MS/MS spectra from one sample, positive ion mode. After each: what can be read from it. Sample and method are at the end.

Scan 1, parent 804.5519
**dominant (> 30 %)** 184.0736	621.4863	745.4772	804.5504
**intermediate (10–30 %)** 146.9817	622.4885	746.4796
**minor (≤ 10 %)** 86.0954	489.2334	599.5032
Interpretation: The ion is C44H80NNaO8P+. Likely class: Glycerophospholipids. Observed at 10.3 min.
Annotated peaks: 86.0954: C5H12N+ | 146.9817: C2H5NaO4P+ | 745.4772: C41H71NaO8P+ | 804.5504: C44H80NNaO8P+ (precursor)

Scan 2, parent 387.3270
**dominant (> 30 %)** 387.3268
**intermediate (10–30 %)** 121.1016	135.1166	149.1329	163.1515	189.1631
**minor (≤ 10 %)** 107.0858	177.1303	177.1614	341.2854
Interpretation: The ion is C26H43O2+. Observed at 10.3 min.
Annotated peaks: 107.0858: C8H11+ | 121.1016: C9H13+ | 135.1166: C10H15+ | 149.1329: C11H17+ | 189.1631: C14H21+ | 341.2854: C24H37O+ | 387.3268: C26H43O2+ (precursor)
Ranked candidates: 0.19 Dihomolithocholic acid, CC(CCCCC(=O)O)C1CCC2C3CCC4CC(O)CCC4(C)C3CCC12C as [M+H-H2O]+ | 0.15 COC(=O)CCC(C)C1CCC2C3CCC4CC(C)CCC4(C)C3=CCC12C as [M+H]+ | 0.10 C=C1CCC2(C)C(CCC3C2CCC2(C)C(C(C)CCC(=O)OC)CCC32)C1 as [M+H]+ | 0.07 COC(=O)CCC(C)C1CCC2C3CC=C4CC(C)CCC4(C)C3CCC12C as [M+H]+ | 0.04 CCC(=O)CCC(C)C1CCC2C3CC=C4CC(O)CCC4(C)C3CCC12C as [M+H]+ | 0.45 something else

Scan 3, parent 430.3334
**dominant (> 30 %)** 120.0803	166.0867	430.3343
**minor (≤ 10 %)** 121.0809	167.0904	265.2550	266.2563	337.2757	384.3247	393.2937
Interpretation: C27H44NO3+; most likely C27H43NO3 as [M+H]+. No structure assigned. Likely class: Carboxylic acids and derivatives. Observed at 10.5 min.
Annotated peaks: 120.0803: C8H10N+ | 166.0867: C9H12NO2+

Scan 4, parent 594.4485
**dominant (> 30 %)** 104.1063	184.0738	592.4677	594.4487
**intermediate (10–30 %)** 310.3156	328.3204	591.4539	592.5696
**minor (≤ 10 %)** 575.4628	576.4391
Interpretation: LPC 23:0, C31H64NO7P, [M+H]+; lysophosphatidylcholine by its class-specific fragments. Observed at 11.0 min.
Annotated peaks: 104.1063: C5H14NO+ | 184.0738: C5H15NO4P+ | 328.3204: C20H42NO2+ | 576.4391: C31H63NO6P+ | 594.4487: C31H65NO7P+ (precursor)

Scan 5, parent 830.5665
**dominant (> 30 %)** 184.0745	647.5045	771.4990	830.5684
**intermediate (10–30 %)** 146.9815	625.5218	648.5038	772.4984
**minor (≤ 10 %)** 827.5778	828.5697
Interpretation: The ion is C46H82NNaO8P+. Likely class: Glycerophospholipids. Observed at 11.3 min.
Annotated peaks: 146.9815: C2H5NaO4P+ | 772.4984: C43H74NaO8P+• | 830.5684: C46H82NNaO8P+ (precursor)

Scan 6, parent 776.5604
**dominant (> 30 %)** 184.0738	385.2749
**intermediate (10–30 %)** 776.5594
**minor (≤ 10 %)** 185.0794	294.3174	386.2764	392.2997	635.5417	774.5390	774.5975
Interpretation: The ion is C45H79NO7P+. Likely class: Glycerophospholipids. Observed at 11.6 min.
Annotated peaks: 184.0738: C5H15NO4P+ | 294.3174: C20H40N+ | 385.2749: C25H37O3+ | 635.5417: C43H71O3+ | 776.5594: C45H79NO7P+ (precursor)

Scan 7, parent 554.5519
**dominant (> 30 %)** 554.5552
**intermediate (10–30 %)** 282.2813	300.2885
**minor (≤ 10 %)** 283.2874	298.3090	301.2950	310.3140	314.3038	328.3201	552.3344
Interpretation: Unknown. Observed at 11.7 min.

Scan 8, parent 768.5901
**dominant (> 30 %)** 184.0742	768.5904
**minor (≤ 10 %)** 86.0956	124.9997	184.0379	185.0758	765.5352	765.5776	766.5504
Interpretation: Level 3: PC O-36:4 | C44H82NO7P | [M+H]+. Observed at 12.7 min.
Annotated peaks: 184.0742: C5H15NO4P+ | 768.5904: C44H83NO7P+ (precursor)

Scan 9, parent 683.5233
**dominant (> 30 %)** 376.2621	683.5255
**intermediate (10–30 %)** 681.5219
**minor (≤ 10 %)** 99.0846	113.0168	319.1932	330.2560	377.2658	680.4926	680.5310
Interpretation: No confident match or formula. Observed at 13.2 min.

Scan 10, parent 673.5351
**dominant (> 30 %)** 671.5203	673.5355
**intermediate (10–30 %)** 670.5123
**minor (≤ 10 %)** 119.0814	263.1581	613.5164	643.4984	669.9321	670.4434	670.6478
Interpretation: Unassigned. Observed at 13.5 min.

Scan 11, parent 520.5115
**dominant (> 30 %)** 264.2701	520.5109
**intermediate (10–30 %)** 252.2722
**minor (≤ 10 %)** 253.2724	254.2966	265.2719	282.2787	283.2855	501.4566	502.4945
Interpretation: ceramide; Cer 18:1;O2/16:0; C34H67NO3; [M+H-H2O]+. Observed at 13.9 min.
Annotated peaks: 264.2701: C18H34N+ | 282.2787: C18H36NO+ | 502.4945: C34H64NO+ | 520.5109: C34H66NO2+ (precursor)

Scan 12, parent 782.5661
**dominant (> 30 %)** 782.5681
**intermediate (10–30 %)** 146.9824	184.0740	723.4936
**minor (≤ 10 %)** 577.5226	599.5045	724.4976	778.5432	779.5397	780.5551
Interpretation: C42H82NNaO8P+; most likely C42H82NO8P as [M+Na]+. No structure assigned. Likely class: Glycerophospholipids. Observed at 14.6 min.
Annotated peaks: 146.9824: C2H5NaO4P+ | 723.4936: C39H73NaO8P+ | 782.5681: C42H82NNaO8P+ (precursor)

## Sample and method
Organism or sample type: Mus musculus
MS platform: maXis
Preparation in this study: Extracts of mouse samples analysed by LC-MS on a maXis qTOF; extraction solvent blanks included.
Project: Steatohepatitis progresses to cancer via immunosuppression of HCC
